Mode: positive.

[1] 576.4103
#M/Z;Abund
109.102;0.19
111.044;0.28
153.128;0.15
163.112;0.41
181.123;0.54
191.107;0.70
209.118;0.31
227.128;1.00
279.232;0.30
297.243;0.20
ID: C30H58NO9+; most likely C30H54O9 as [M+NH4]+. No structure assigned. Estimated probability 0.98. Elutes at 292 s.
Assigned peaks: 109.102: C8H13+; 111.044: C6H7O2+; 153.128: C10H17O+; 163.112: C11H15O+; 181.123: C11H17O2+; 191.107: C12H15O2+; 209.118: C12H17O3+; 227.128: C12H19O4+; 279.232: C18H31O2+; 297.243: C18H33O3+

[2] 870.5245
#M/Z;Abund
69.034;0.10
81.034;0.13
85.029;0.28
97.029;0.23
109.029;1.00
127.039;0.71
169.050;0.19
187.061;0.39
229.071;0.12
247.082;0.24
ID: C45H76NO15+; most likely C45H72O15 as [M+NH4]+. No structure assigned. Class: Prenol lipids. Estimated probability 0.90. Elutes at 281 s.
Assigned peaks: 69.034: C4H5O+; 81.034: C5H5O+; 85.029: C4H5O2+; 97.029: C5H5O2+; 109.029: C6H5O2+; 127.039: C6H7O3+; 169.050: C8H9O4+; 187.061: C8H11O5+; 229.071: C10H13O6+; 247.082: C10H15O7+

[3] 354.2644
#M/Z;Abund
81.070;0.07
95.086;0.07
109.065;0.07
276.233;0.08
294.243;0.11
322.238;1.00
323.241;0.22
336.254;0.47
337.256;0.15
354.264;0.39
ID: Ion formula C20H36NO4+; adduct and structure open. Estimated probability 1.00. Elutes at 290 s.
Assigned peaks: 81.070: C6H9+; 95.086: C7H11+; 109.065: C7H9O+; 276.233: C18H30NO+; 294.243: C18H32NO2+; 322.238: C19H32NO3+; 336.254: C20H34NO3+; 354.264: C20H36NO4+ (precursor)

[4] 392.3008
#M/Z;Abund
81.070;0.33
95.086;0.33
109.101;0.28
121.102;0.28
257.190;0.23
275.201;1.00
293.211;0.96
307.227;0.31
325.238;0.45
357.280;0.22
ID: C20H42NO6+; most likely C20H38O6 as [M+NH4]+. No structure assigned. Class: Fatty Acyls. Estimated probability 0.98. Elutes at 296 s.
Chance of each structure for C20H38O6 [M+NH4]+: Dimethyl (+/-)-phloionate, COC(=O)CCCCCCCC(O)C(O)CCCCCCCC(=O)OC, p=20%; something else, p=80%
Assigned peaks: 81.070: C6H9+; 95.086: C7H11+; 109.101: C8H13+; 121.102: C9H13+; 275.201: C18H27O2+; 293.211: C18H29O3+; 307.227: C19H31O3+; 325.238: C19H33O4+

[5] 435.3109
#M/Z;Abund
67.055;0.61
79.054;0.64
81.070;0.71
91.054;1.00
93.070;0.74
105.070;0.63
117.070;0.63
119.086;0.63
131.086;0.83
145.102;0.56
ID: Best ion formula, uncertain: C26H43O5+. Estimated probability 0.79. Elutes at 297 s.
Assigned peaks: 67.055: C5H7+; 79.054: C6H7+; 81.070: C6H9+; 91.054: C7H7+; 93.070: C7H9+; 105.070: C8H9+; 117.070: C9H9+; 119.086: C9H11+; 131.086: C10H11+; 145.102: C11H13+

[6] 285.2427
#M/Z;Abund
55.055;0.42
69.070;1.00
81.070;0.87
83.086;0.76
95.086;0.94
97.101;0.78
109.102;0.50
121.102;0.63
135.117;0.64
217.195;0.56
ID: Ion formula C17H33O3+; adduct and structure open. Class: Fatty Acyls. Estimated probability 1.00. Elutes at 276 s.
Assigned peaks: 55.055: C4H7+; 69.070: C5H9+; 81.070: C6H9+; 83.086: C6H11+; 95.086: C7H11+; 97.101: C7H13+; 109.102: C8H13+; 121.102: C9H13+; 135.117: C10H15+; 217.195: C16H25+

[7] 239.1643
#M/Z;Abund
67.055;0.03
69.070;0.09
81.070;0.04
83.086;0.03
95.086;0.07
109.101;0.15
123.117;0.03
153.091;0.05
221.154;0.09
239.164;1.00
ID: Ion formula C14H23O3+; adduct and structure open. Estimated probability 1.00. Elutes at 304 s.
Assigned peaks: 67.055: C5H7+; 69.070: C5H9+; 81.070: C6H9+; 83.086: C6H11+; 95.086: C7H11+; 109.101: C8H13+; 123.117: C9H15+; 153.091: C9H13O2+; 221.154: C14H21O2+; 239.164: C14H23O3+ (precursor)

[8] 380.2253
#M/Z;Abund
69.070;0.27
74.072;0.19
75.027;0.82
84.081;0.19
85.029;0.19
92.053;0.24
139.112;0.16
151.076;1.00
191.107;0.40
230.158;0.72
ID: C21H34NO3S+; most likely C21H33NO3S as [M+H]+. No structure assigned. Class: Benzopyrans. Estimated probability 0.98. Elutes at 282 s.
Chance of each structure for C21H33NO3S [M+H]+: CSCCNC(=O)C(C)CCCC1(C)CCc2cc(O)c(C)c(C)c2O1 (in silico), p=21%; something else, p=79%
Assigned peaks: 69.070: C5H9+; 75.027: C3H7S+; 84.081: C5H10N+; 85.029: C4H5O2+; 92.053: C3H10NS+; 139.112: C9H15O+; 151.076: C9H11O2+; 191.107: C12H15O2+; 230.158: C12H24NOS+

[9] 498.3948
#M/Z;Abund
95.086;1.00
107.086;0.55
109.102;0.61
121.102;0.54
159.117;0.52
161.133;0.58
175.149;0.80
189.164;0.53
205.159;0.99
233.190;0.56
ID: Ion formula C32H52NO3+; adduct and structure open. Estimated probability 0.97. Elutes at 288 s.
Assigned peaks: 95.086: C7H11+; 107.086: C8H11+; 109.102: C8H13+; 121.102: C9H13+; 159.117: C12H15+; 161.133: C12H17+; 175.149: C13H19+; 189.164: C14H21+; 205.159: C14H21O+; 233.190: C16H25O+

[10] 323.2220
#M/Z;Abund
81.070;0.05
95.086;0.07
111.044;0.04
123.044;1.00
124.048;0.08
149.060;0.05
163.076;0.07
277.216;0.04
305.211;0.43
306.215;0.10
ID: Ion formula C19H31O4+; adduct and structure open. Estimated probability 1.00. Elutes at 293 s.
Assigned peaks: 81.070: C6H9+; 95.086: C7H11+; 123.044: C7H7O2+; 149.060: C9H9O2+; 163.076: C10H11O2+; 277.216: C18H29O2+; 305.211: C19H29O3+

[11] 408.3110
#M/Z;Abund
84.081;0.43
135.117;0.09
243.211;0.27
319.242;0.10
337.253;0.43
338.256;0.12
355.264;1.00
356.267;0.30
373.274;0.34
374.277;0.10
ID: Ion formula C24H42NO4+; adduct and structure open. Class: Steroids and steroid derivatives. Estimated probability 1.00. Elutes at 298 s.
Assigned peaks: 135.117: C10H15+; 243.211: C18H27+; 319.242: C24H31+; 337.253: C24H33O+; 355.264: C24H35O2+; 373.274: C24H37O3+

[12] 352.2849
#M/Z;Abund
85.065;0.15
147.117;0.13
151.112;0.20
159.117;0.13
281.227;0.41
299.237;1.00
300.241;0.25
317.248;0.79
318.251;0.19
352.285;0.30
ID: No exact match. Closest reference: ChenoDeoxyCholic acid, CC(CCC(=O)O)C1CCC2C3C(O)CC4CC(O)CCC4(C)C3CCC12C ([M+NH4]+ 410.3265), shifted by -58.0419 (-C3H6O). So [M+NH4]+ of C21H34O3. Treat the relationship as a lead only. Elutes at 278 s.
Assigned peaks: 147.117: C11H15+; 159.117: C12H15+; 281.227: C21H29+; 299.237: C21H31O+; 317.248: C21H33O2+; 352.285: C21H38NO3+ (precursor)

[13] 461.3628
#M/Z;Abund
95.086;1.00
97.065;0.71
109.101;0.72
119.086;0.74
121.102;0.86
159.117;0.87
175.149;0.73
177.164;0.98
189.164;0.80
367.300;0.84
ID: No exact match. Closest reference: Panaxatriol, CC1(C)CCCC(C)(C2CCC3(C)C2C(O)CC2C4(C)CCC(O)C(C)(C)C4C(O)CC23C)O1 ([M+H-H2O]+ 459.3833), shifted by +1.9793 (+O -CH2). That gives C29H49O4+. The formula is firmer than the structure. Elutes at 295 s.
Assigned peaks: 95.086: C7H11+; 97.065: C6H9O+; 109.101: C8H13+; 119.086: C9H11+; 121.102: C9H13+; 159.117: C12H15+; 175.149: C13H19+; 177.164: C13H21+; 189.164: C14H21+

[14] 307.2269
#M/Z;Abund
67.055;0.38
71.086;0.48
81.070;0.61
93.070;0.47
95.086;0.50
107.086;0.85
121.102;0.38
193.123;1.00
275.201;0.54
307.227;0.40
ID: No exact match. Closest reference: FA 18:3;O2 ([M+H-H2O]+ 293.2111), shifted by +14.0157 (+CH2). Ion formula C19H31O3+. Most simply one more CH2 (methylated form or homolog), position undetermined. Treat the relationship as a lead only. Elutes at 307 s.
Assigned peaks: 67.055: C5H7+; 81.070: C6H9+; 93.070: C7H9+; 95.086: C7H11+; 107.086: C8H11+; 121.102: C9H13+; 275.201: C18H27O2+; 307.227: C19H31O3+ (precursor)

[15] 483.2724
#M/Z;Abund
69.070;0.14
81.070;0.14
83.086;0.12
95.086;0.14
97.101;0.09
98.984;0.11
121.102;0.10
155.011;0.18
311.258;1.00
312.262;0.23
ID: C22H44O9P+; most likely C22H43O9P as [M+H]+. No structure assigned. Class: Glycerophospholipids. Estimated probability 0.94. Elutes at 302 s.
Assigned peaks: 69.070: C5H9+; 81.070: C6H9+; 83.086: C6H11+; 95.086: C7H11+; 97.101: C7H13+; 98.984: H4O4P+; 121.102: C9H13+; 155.011: C3H8O5P+; 311.258: C19H35O3+

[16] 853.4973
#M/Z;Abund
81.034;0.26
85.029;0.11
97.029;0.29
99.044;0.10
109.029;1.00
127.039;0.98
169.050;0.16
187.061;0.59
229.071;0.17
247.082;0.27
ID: C45H73O15+; most likely C45H72O15 as [M+H]+. No structure assigned. Estimated probability 0.96. Elutes at 284 s.
Assigned peaks: 81.034: C5H5O+; 85.029: C4H5O2+; 97.029: C5H5O2+; 99.044: C5H7O2+; 109.029: C6H5O2+; 127.039: C6H7O3+; 169.050: C8H9O4+; 187.061: C8H11O5+; 229.071: C10H13O6+; 247.082: C10H15O7+

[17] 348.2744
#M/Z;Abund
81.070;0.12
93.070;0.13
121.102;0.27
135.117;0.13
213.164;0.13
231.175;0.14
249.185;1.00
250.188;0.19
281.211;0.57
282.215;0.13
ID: C18H38NO5+; most likely C18H34O5 as [M+NH4]+. No structure assigned. Class: Fatty Acyls. Estimated probability 0.96. Elutes at 306 s.
Chance of each structure for C18H34O5 [M+NH4]+: COC(=O)CCCCCCCC(O)CCCCCCC(=O)OC (in silico), p=11%; COC(=O)CCCCCCCCC(O)CCCCCC(=O)OC (in silico), p=3%; something else, p=86%
Assigned peaks: 81.070: C6H9+; 93.070: C7H9+; 121.102: C9H13+; 135.117: C10H15+; 231.175: C16H23O+; 249.185: C16H25O2+; 281.211: C17H29O3+

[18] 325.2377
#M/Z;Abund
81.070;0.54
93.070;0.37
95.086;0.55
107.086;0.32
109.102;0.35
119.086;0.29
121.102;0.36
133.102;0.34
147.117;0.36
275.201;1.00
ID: Ion formula C19H33O4+; adduct and structure open. Estimated probability 1.00. Elutes at 286 s.
Assigned peaks: 81.070: C6H9+; 93.070: C7H9+; 95.086: C7H11+; 107.086: C8H11+; 109.102: C8H13+; 119.086: C9H11+; 121.102: C9H13+; 133.102: C10H13+; 147.117: C11H15+; 275.201: C18H27O2+

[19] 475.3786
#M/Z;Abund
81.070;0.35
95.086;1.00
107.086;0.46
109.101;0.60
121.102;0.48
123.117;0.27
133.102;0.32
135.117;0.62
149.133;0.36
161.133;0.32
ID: Ion formula C30H51O4+; adduct and structure open. Class: Prenol lipids. Estimated probability 1.00. Elutes at 306 s.
Assigned peaks: 81.070: C6H9+; 95.086: C7H11+; 107.086: C8H11+; 109.101: C8H13+; 121.102: C9H13+; 123.117: C9H15+; 133.102: C10H13+; 135.117: C10H15+; 149.133: C11H17+; 161.133: C12H17+

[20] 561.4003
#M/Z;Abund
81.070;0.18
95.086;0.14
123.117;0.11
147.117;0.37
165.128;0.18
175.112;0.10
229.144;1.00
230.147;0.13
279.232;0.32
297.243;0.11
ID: Ion formula C30H57O9+; adduct and structure open. Estimated probability 0.96. Elutes at 282 s.
Assigned peaks: 81.070: C6H9+; 95.086: C7H11+; 123.117: C9H15+; 147.117: C11H15+; 165.128: C11H17O+; 175.112: C12H15O+; 229.144: C12H21O4+; 279.232: C18H31O2+; 297.243: C18H33O3+

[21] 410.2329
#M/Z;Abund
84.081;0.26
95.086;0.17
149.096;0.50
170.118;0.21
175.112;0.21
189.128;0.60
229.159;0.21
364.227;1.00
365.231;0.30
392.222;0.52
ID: Ion formula C25H32NO4+; adduct and structure open. Estimated probability 0.98. Elutes at 307 s.
Assigned peaks: 84.081: C5H10N+; 95.086: C7H11+; 149.096: C10H13O+; 170.118: C9H16NO2+; 175.112: C12H15O+; 189.128: C13H17O+; 229.159: C16H21O+; 364.227: C24H30NO2+; 392.222: C25H30NO3+

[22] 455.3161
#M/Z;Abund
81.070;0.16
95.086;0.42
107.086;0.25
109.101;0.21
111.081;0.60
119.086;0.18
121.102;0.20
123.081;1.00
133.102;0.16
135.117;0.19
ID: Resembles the [M+H-H2O]+ spectrum of enoxolone (CC1(C(=O)O)CCC2(C)CCC3(C)C(=CC(=O)C4C5(C)CCC(O)C(C)(C)C5CCC43C)C2C1, m/z 453.3363); the precursor differs by +O -CH2. That gives C29H43O4+. The link is tentative. Elutes at 305 s.
Assigned peaks: 81.070: C6H9+; 95.086: C7H11+; 107.086: C8H11+; 109.101: C8H13+; 111.081: C7H11O+; 119.086: C9H11+; 121.102: C9H13+; 123.081: C8H11O+; 133.102: C10H13+; 135.117: C10H15+

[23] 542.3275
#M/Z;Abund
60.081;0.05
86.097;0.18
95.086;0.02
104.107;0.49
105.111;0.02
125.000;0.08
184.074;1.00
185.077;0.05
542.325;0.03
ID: Fragments are those of a lysophosphatidylcholine. Mass fits LPC 20:5, C28H48NO7P, as [M+H]+. Elutes at 293 s.
Assigned peaks: 60.081: C3H10N+; 86.097: C5H12N+; 104.107: C5H14NO+; 125.000: C2H6O4P+; 184.074: C5H15NO4P+; 542.325: C28H49NO7P+ (precursor)

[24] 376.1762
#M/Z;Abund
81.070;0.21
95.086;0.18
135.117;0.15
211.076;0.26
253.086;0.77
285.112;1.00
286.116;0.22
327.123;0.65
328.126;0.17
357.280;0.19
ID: C20H26NO6+; most likely C20H22O6 as [M+NH4]+. No structure assigned. Estimated probability 0.94. Elutes at 280 s.
Chance of each structure for C20H22O6 [M+NH4]+: COC(=O)CCc1ccc(Oc2cc(CCC(=O)OC)ccc2O)cc1 (in silico), p=6%; COC(=O)CCc1ccc(O)c(-c2cc(CCC(=O)OC)ccc2O)c1 (in silico), p=4%; dimethyl 3,4-bis(4-hydroxyphenyl)hexanedioate, COC(=O)CC(c1ccc(O)cc1)C(CC(=O)OC)c1ccc(O)cc1, p=4%; something else, p=86%
Assigned peaks: 81.070: C6H9+; 95.086: C7H11+; 135.117: C10H15+; 211.076: C14H11O2+; 285.112: C17H17O4+; 327.123: C19H19O5+

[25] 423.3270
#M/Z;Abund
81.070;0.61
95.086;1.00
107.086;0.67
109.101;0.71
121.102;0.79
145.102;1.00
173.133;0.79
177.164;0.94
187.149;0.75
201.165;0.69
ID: Ion formula C29H43O2+; adduct and structure open. Estimated probability 1.00. Elutes at 301 s.
Assigned peaks: 81.070: C6H9+; 95.086: C7H11+; 107.086: C8H11+; 109.101: C8H13+; 121.102: C9H13+; 145.102: C11H13+; 173.133: C13H17+; 177.164: C13H21+; 187.149: C14H19+; 201.165: C15H21+

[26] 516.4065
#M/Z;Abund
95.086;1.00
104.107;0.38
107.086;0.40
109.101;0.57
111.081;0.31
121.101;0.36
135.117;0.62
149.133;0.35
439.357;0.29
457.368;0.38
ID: Best ion formula, uncertain: C32H54NO4+. Another ion of the same compound would help confirm this. Estimated probability 0.89. Elutes at 308 s.
Assigned peaks: 95.086: C7H11+; 104.107: C5H14NO+; 107.086: C8H11+; 109.101: C8H13+; 111.081: C7H11O+; 121.101: C9H13+; 135.117: C10H15+; 149.133: C11H17+; 439.357: C30H47O2+; 457.368: C30H49O3+

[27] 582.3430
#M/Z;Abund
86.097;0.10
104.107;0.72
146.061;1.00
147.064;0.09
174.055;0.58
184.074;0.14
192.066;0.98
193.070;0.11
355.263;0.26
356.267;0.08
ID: C34H48NO7+; most likely C34H47NO7 as [M+H]+. No structure assigned. Class: Steroids and steroid derivatives. Estimated probability 0.93. Elutes at 301 s.
Chance of each structure for C34H47NO7 [M+H]+: CC(CCC(=O)O)C1CCC2C3C(O)CC4CC(OC(=O)CC5C(=O)Nc6ccccc65)CCC4(C)C3CC(O)C12C (in silico), p=17%; something else, p=83%
Assigned peaks: 86.097: C5H12N+; 104.107: C5H14NO+; 146.061: C9H8NO+; 174.055: C10H8NO2+; 184.074: C9H12O4+•; 192.066: C10H10NO3+; 355.263: C24H35O2+

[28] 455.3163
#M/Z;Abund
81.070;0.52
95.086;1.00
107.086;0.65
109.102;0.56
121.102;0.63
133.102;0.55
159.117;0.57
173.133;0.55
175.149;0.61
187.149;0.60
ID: Ion formula C29H43O4+; adduct and structure open. Estimated probability 1.00. Elutes at 279 s.
Assigned peaks: 81.070: C6H9+; 95.086: C7H11+; 107.086: C8H11+; 109.102: C8H13+; 121.102: C9H13+; 133.102: C10H13+; 159.117: C12H15+; 173.133: C13H17+; 175.149: C13H19+; 187.149: C14H19+

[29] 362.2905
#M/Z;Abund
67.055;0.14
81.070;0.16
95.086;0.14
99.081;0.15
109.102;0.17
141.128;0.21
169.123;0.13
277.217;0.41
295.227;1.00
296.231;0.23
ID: C19H40NO5+; most likely C19H36O5 as [M+NH4]+. No structure assigned. Class: Fatty Acyls. Estimated probability 0.99. Elutes at 292 s.
Assigned peaks: 67.055: C5H7+; 81.070: C6H9+; 95.086: C7H11+; 99.081: C6H11O+; 109.102: C8H13+; 141.128: C9H17O+; 169.123: C10H17O2+; 277.217: C18H29O2+; 295.227: C18H31O3+

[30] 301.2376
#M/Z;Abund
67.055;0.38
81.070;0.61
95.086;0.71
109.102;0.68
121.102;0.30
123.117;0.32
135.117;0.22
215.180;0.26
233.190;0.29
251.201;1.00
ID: C17H33O4+; most likely C17H32O4 as [M+H]+. No structure assigned. Class: Fatty Acyls. Estimated probability 0.99. Elutes at 287 s.
Chance of each structure for C17H32O4 [M+H]+: methyl 16-hydroxy-9-oxohexadecanoate, COC(=O)CCCCCCCC(=O)CCCCCCCO, p=49%; methyl 16-hydroxy-8-oxohexadecanoate, COC(=O)CCCCCCC(=O)CCCCCCCCO, p=5%; something else, p=46%
Assigned peaks: 67.055: C5H7+; 81.070: C6H9+; 95.086: C7H11+; 109.102: C8H13+; 121.102: C9H13+; 123.117: C9H15+; 135.117: C10H15+; 215.180: C16H23+; 233.190: C16H25O+; 251.201: C16H27O2+

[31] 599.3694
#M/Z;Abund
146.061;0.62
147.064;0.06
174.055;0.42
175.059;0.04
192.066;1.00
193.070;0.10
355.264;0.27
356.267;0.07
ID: C34H51N2O7+; most likely C34H47NO7 as [M+NH4]+. No structure assigned. Class: Steroids and steroid derivatives. Estimated probability 0.97. Elutes at 301 s.
Chance of each structure for C34H47NO7 [M+NH4]+: CC(CCC(=O)O)C1CCC2C3C(O)CC4CC(OC(=O)CC5C(=O)Nc6ccccc65)CCC4(C)C3CC(O)C12C (in silico), p=15%; something else, p=85%
Assigned peaks: 146.061: C9H8NO+; 174.055: C10H8NO2+; 192.066: C10H10NO3+; 355.264: C24H35O2+

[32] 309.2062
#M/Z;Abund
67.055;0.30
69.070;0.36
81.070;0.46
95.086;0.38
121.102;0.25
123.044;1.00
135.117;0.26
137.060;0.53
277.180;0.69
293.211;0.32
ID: Ion formula C18H29O4+; adduct and structure open. Estimated probability 0.99. Elutes at 302 s.
Assigned peaks: 67.055: C5H7+; 69.070: C5H9+; 81.070: C6H9+; 95.086: C7H11+; 121.102: C9H13+; 123.044: C7H7O2+; 135.117: C10H15+; 137.060: C8H9O2+; 277.180: C17H25O3+

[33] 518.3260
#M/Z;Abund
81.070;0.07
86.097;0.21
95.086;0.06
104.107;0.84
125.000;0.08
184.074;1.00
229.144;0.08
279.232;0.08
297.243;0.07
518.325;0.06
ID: Fragments are those of a lysophosphatidylcholine. Mass fits LPC 18:3, C26H48NO7P, as [M+H]+. Double-bond position and branching are not determined. Elutes at 294 s.
Assigned peaks: 81.070: C6H9+; 86.097: C5H12N+; 95.086: C7H11+; 104.107: C5H14NO+; 125.000: C2H6O4P+; 184.074: C5H15NO4P+; 229.144: C12H21O4+; 279.232: C18H31O2+; 297.243: C18H33O3+; 518.325: C26H49NO7P+ (precursor)

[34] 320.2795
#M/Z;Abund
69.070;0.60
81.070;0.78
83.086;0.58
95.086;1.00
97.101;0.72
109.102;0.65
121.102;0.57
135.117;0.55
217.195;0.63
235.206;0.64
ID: Best ion formula, uncertain: C17H38NO4+. Another ion of the same compound would help confirm this. Estimated probability 0.78. Elutes at 278 s.
Assigned peaks: 69.070: C5H9+; 81.070: C6H9+; 83.086: C6H11+; 95.086: C7H11+; 97.101: C7H13+; 109.102: C8H13+; 121.102: C9H13+; 135.117: C10H15+; 217.195: C16H25+; 235.206: C16H27O+

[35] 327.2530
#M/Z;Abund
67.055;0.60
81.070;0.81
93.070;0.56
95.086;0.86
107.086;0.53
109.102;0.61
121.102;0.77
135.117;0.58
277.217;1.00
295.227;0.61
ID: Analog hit: FA 18:1;O methyl ester | [M+H-H2O]+ | delta +31.9898 | +O2. Ion formula C19H35O4+. Suggests two more oxygens. The scaffold is a hypothesis. Elutes at 300 s.
Assigned peaks: 67.055: C5H7+; 81.070: C6H9+; 93.070: C7H9+; 95.086: C7H11+; 107.086: C8H11+; 109.102: C8H13+; 121.102: C9H13+; 135.117: C10H15+; 277.217: C18H29O2+; 295.227: C18H31O3+

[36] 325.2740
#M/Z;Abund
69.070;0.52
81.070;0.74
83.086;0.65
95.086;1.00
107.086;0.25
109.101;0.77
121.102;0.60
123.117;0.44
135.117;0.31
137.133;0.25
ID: Ion formula C20H37O3+; adduct and structure open. Estimated probability 1.00. Elutes at 275 s.
Assigned peaks: 69.070: C5H9+; 81.070: C6H9+; 83.086: C6H11+; 95.086: C7H11+; 107.086: C8H11+; 109.101: C8H13+; 121.102: C9H13+; 123.117: C9H15+; 135.117: C10H15+; 137.133: C10H17+

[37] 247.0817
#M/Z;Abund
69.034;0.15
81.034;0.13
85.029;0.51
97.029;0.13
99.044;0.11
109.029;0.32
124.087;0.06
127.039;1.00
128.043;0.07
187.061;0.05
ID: Ion formula C10H15O7+; adduct and structure open. Estimated probability 1.00. Elutes at 281 s.
Assigned peaks: 69.034: C4H5O+; 81.034: C5H5O+; 85.029: C4H5O2+; 97.029: C5H5O2+; 99.044: C5H7O2+; 109.029: C6H5O2+; 127.039: C6H7O3+; 187.061: C8H11O5+

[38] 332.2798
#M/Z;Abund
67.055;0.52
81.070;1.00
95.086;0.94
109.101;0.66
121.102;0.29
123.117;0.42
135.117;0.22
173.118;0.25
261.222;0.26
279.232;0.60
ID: C18H38NO4+; most likely C18H34O4 as [M+NH4]+. No structure assigned. Estimated probability 0.98. Elutes at 278 s.
Assigned peaks: 67.055: C5H7+; 81.070: C6H9+; 95.086: C7H11+; 109.101: C8H13+; 121.102: C9H13+; 123.117: C9H15+; 135.117: C10H15+; 173.118: C9H17O3+; 261.222: C18H29O+; 279.232: C18H31O2+

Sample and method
Source: Mus musculus
Acquired on: Q-Exactive
Material: feces
Data set: assorted dataset
